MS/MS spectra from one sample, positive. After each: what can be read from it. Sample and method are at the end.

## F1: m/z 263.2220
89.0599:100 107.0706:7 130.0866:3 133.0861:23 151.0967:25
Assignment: The ion is C14H31O4+. Confidence 1.00. tR 9.6 min.
Assigned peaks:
  107.0706 C4H11O3+ (loss of C10H20O)
  151.0967 C6H15O4+ (loss of C8H16)

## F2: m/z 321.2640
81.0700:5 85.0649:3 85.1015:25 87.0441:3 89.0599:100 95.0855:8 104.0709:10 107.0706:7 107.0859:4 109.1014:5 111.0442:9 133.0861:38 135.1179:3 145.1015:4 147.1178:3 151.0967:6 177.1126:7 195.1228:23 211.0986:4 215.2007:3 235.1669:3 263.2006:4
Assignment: C17H37O5+; most likely C17H36O5 as [M+H]+. No structure assigned. Class: Organooxygen compounds. Confidence 0.97. tR 10.0 min.
Candidates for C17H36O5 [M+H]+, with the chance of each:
  0.49 2-[2-[2-(2-nonoxyethoxy)ethoxy]ethoxy]ethanol, CCCCCCCCCOCCOCCOCCOCCO
  0.04 2-[2-[2-[2-(7-methyloctoxy)ethoxy]ethoxy]ethoxy]ethanol, CC(C)CCCCCCOCCOCCOCCOCCO
  0.04 2-[2-[2-[2-(2-methyloctoxy)ethoxy]ethoxy]ethoxy]ethanol, CCCCCCC(C)COCCOCCOCCOCCO
  0.04 2-[2-[2-[2-(3-methyloctoxy)ethoxy]ethoxy]ethoxy]ethanol, CCCCCC(C)CCOCCOCCOCCOCCO
  0.03 2-[2-[2-[2-(6-methyloctoxy)ethoxy]ethoxy]ethoxy]ethanol, CCC(C)CCCCCOCCOCCOCCOCCO
  0.36 something else
Assigned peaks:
  81.0700 C6H9+
  85.1015 C6H13+
  95.0855 C7H11+
  107.0706 C4H11O3+
  107.0859 C8H11+
  109.1014 C8H13+
  111.0442 C6H7O2+
  151.0967 C6H15O4+ (loss of C11H22O)
  195.1228 C8H19O5+ (loss of C9H18)

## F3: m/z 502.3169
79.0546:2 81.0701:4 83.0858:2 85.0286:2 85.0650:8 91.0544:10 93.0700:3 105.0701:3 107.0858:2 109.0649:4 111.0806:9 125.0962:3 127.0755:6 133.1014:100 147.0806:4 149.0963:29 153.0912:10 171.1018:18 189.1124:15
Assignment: Level 3: C29H40O6 | [M+NH4]+ | CCCc1ccc(C2OC(C(O)CO)C3OC(c4ccc(CCC)cc4)OC(CCC)C3O2)cc1 or isomer. tR 10.9 min.
Assigned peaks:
  79.0546 C6H7+
  85.0650 C5H9O+
  91.0544 C7H7+
  105.0701 C8H9+
  109.0649 C7H9O+
  133.1014 C10H13+
  147.0806 C10H11O+
  149.0963 C10H13O+
  153.0912 C9H13O2+
  171.1018 C9H15O3+
  189.1124 C9H17O4+

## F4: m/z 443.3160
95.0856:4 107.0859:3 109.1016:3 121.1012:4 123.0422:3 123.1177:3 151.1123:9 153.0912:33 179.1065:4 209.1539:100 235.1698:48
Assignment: The ion is C28H43O4+. Confidence 0.95. tR 11.3 min.
Assigned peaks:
  95.0856 C7H11+
  151.1123 C10H15O+
  153.0912 C9H13O2+
  209.1539 C13H21O2+
  235.1698 C15H23O2+

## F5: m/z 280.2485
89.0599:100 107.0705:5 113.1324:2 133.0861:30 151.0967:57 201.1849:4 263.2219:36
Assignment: C14H34NO4+; most likely C14H30O4 as [M+NH4]+. No structure assigned. Class: Organooxygen compounds. Confidence 0.98. tR 9.6 min.
Candidates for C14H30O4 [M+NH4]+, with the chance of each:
  0.43 2-[2-(2-octoxyethoxy)ethoxy]ethanol, CCCCCCCCOCCOCCOCCO
  0.57 something else
Assigned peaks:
  107.0705 C4H11O3+ (loss of C10H23NO)
  151.0967 C6H15O4+ (loss of C8H19N)
  201.1849 C12H25O2+ (loss of C2H9NO2)
  263.2219 C14H31O4+ (loss of NH3)

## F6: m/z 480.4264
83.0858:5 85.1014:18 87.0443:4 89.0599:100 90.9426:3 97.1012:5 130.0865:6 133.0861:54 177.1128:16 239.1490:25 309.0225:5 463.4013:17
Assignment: C26H58NO6+; most likely C26H54O6 as [M+NH4]+. No structure assigned. Confidence 0.95. tR 11.9 min.
Candidates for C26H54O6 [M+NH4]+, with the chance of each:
  0.48 2-[2-[2-[2-(2-hexadecoxyethoxy)ethoxy]ethoxy]ethoxy]ethanol, CCCCCCCCCCCCCCCCOCCOCCOCCOCCOCCO
  0.52 something else
Assigned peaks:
  83.0858 C6H11+
  85.1014 C6H13+
  87.0443 C4H7O2+
  97.1012 C7H13+
  239.1490 C10H23O6+
  463.4013 C26H55O6+ (loss of NH3)

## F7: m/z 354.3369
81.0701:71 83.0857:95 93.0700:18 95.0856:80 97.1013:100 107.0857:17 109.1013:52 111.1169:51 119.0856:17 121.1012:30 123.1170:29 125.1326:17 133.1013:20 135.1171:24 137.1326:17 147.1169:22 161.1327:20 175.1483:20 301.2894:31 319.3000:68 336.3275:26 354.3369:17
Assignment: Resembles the [M+H]+ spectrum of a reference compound (NCCCCCCCCCCCCCCCC(=O)C1CCCCC1, m/z 338.3417); the precursor differs by +O. So [M+H]+ of C22H43NO2. The link is tentative. tR 11.4 min.
Assigned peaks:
  81.0701 C6H9+
  83.0857 C6H11+
  93.0700 C7H9+
  95.0856 C7H11+
  97.1013 C7H13+
  107.0857 C8H11+
  109.1013 C8H13+
  111.1169 C8H15+
  121.1012 C9H13+
  123.1170 C9H15+
  125.1326 C9H17+
  135.1171 C10H15+
  319.3000 C22H39O+ (loss of H2O + NH3)
  354.3369 C22H44NO2+ (precursor)

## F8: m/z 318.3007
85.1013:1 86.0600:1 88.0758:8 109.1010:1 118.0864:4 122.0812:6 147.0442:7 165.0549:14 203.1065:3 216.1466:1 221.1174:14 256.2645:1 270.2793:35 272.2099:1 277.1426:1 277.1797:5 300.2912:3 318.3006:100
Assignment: The ion is C18H40NO3+. Confidence 0.99. tR 10.0 min.
Candidates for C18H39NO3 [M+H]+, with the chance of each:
  0.26 N,N-bis(2-hydroxyethyl)tetradecan-1-amine oxide, CCCCCCCCCCCCCC[N+]([O-])(CCO)CCO
  0.74 something else
Assigned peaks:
  88.0758 C4H10NO+
  118.0864 C5H12NO2+
  122.0812 C4H12NO3+ (loss of C14H28)
  270.2793 C17H36NO+ (loss of CH4O2)
  318.3006 C18H40NO3+ (precursor)

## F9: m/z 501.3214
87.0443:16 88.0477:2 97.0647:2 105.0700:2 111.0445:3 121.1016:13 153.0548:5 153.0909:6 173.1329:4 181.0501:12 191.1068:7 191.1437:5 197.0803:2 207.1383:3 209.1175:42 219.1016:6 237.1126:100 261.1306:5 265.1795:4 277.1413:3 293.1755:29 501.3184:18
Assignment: The ion is C30H45O6+. Confidence 0.99. tR 11.0 min.
Assigned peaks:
  87.0443 C4H7O2+
  121.1016 C9H13+
  153.0548 C8H9O3+
  153.0909 C9H13O2+
  173.1329 C13H17+
  181.0501 C9H9O4+
  191.1068 C12H15O2+
  191.1437 C13H19O+
  209.1175 C12H17O3+
  219.1016 C13H15O3+
  237.1126 C13H17O4+
  265.1795 C16H25O3+
  293.1755 C17H25O4+
  501.3184 C30H45O6+ (precursor)

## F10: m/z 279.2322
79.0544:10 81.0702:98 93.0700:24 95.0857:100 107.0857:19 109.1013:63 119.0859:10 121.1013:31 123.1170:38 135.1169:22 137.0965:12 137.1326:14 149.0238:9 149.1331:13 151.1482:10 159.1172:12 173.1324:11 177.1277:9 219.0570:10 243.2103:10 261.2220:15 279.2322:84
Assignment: FA 18:3, C18H30O2, [M+H]+ (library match). tR 10.3 min.
Assigned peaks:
  79.0544 C6H7+
  81.0702 C6H9+ (loss of C12H22O2)
  93.0700 C7H9+ (loss of C11H22O2)
  95.0857 C7H11+ (loss of C11H20O2)
  107.0857 C8H11+ (loss of C10H20O2)
  109.1013 C8H13+ (loss of C10H18O2)
  119.0859 C9H11+ (loss of C9H20O2)
  121.1013 C9H13+ (loss of C9H18O2)
  123.1170 C9H15+ (loss of C9H16O2)
  135.1169 C10H15+ (loss of C8H16O2)
  137.0965 C9H13O+ (loss of C9H18O)
  137.1326 C10H17+ (loss of C8H14O2)
  149.1331 C11H17+ (loss of C7H14O2)
  151.1482 C11H19+ (loss of C7H12O2)
  177.1277 C12H17O+ (loss of C6H14O)
  243.2103 C18H27+ (loss of 2 H2O)
  261.2220 C18H29O+ (loss of H2O)
  279.2322 C18H31O2+ (precursor)

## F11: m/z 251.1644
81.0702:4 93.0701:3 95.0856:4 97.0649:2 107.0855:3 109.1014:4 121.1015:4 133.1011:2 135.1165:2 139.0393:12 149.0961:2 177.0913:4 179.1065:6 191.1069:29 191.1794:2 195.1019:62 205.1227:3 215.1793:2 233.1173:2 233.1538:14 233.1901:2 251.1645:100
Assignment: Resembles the [M+H]+ spectrum of alpha-Cyperone (C=C(C)C1C=C2C(C)C(=O)CCC2(C)CC1, m/z 219.1743); the precursor differs by +O2. Ion C15H23O3+, neutral C15H22O3. The scaffold is a hypothesis. tR 9.8 min.
Assigned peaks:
  81.0702 C6H9+ (loss of C9H14O3)
  93.0701 C7H9+ (loss of C8H14O3)
  95.0856 C7H11+ (loss of C8H12O3)
  97.0649 C6H9O+ (loss of C9H14O2)
  107.0855 C8H11+ (loss of C7H12O3)
  109.1014 C8H13+ (loss of C7H10O3)
  121.1015 C9H13+ (loss of C6H10O3)
  133.1011 C10H13+ (loss of C5H10O3)
  135.1165 C10H15+ (loss of C5H8O3)
  149.0961 C10H13O+ (loss of C5H10O2)
  177.0913 C11H13O2+ (loss of C4H10O)
  179.1065 C11H15O2+ (loss of C4H8O)
  191.1069 C12H15O2+ (loss of C3H8O)
  195.1019 C11H15O3+ (loss of C4H8)
  205.1227 C13H17O2+ (loss of C2H6O)
  233.1538 C15H21O2+ (loss of H2O)
  251.1645 C15H23O3+ (precursor)

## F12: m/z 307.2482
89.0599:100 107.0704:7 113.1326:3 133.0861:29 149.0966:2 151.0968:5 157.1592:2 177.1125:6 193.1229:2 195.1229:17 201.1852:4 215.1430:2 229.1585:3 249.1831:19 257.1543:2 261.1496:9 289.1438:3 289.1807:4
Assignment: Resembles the [M+H]+ spectrum of Tetraethyleneglycol monobutyl ether (CCCCOCCOCCOCCOCCO, m/z 251.1853); the precursor differs by +C4H8. Likely C16H34O5, observed as [M+H]+. The formula is firmer than the structure. tR 9.6 min.
Assigned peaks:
  89.0599 C4H9O2+
  107.0704 C4H11O3+
  113.1326 C8H17+ (loss of C8H18O5)
  133.0861 C6H13O3+ (loss of C10H22O2)
  151.0968 C6H15O4+ (loss of C10H20O)
  157.1592 C10H21O+ (loss of C6H14O4)
  177.1125 C8H17O4+ (loss of C8H18O)
  195.1229 C8H19O5+ (loss of C8H16)
  201.1852 C12H25O2+ (loss of C4H10O3)

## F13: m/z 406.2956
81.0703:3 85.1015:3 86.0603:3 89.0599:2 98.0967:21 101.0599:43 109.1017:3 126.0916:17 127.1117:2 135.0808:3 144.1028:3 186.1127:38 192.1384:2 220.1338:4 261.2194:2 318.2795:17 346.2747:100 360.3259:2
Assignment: The ion is C24H40NO4+. Class: Phenol ethers. Confidence 0.99. tR 11.0 min.
Assigned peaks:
  98.0967 C6H12N+
  101.0599 C5H9O2+
  126.0916 C7H12NO+
  186.1127 C9H16NO3+
  318.2795 C21H36NO+ (loss of C3H4O3)
  346.2747 C22H36NO2+ (loss of C2H4O2)

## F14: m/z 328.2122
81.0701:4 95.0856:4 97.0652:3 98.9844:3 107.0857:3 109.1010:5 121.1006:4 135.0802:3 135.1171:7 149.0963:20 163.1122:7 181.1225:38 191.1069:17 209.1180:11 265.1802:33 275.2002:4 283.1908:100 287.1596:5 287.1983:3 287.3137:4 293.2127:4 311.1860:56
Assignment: Not annotated. tR 10.1 min.

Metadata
MS platform: Q Exactive
Run type: blank
Data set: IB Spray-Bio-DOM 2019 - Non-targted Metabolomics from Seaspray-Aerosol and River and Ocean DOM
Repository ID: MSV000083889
